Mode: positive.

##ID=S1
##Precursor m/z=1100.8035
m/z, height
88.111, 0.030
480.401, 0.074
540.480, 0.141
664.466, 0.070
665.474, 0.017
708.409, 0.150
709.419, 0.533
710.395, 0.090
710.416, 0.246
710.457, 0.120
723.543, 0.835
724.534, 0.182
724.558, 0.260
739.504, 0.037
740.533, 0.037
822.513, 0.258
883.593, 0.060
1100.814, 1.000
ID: No annotation. It comes off at 317 s.

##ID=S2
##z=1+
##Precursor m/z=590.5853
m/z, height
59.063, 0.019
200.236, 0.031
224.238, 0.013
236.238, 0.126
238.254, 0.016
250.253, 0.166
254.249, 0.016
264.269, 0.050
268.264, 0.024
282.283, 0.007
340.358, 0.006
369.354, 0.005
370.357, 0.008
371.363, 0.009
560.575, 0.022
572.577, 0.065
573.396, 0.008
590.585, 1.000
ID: Composition C39H76NO2+; not identified further. Class: Sphingolipids. It comes off at 494 s.
Assigned peaks: 200.236: C13H30N+; 224.238: C15H30N+; 236.238: C16H30N+; 238.254: C16H32N+; 250.253: C17H32N+; 254.249: C16H32NO+; 264.269: C18H34N+; 268.264: C17H34NO+; 560.575: C38H74NO+ loss of CH2O; 572.577: C39H74NO+ loss of H2O; 590.585: C39H76NO2+ (precursor)

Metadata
Organism: Homo sapiens
Study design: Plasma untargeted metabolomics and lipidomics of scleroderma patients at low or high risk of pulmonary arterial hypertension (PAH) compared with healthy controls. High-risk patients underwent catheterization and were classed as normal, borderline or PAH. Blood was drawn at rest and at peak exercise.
Run details: method: reversed-phase LC-MS, positive mode, QTOF; treatment: rest; material: plasma; clinical group: scleroderma, high risk, borderline pulmonary pressures
Dataset: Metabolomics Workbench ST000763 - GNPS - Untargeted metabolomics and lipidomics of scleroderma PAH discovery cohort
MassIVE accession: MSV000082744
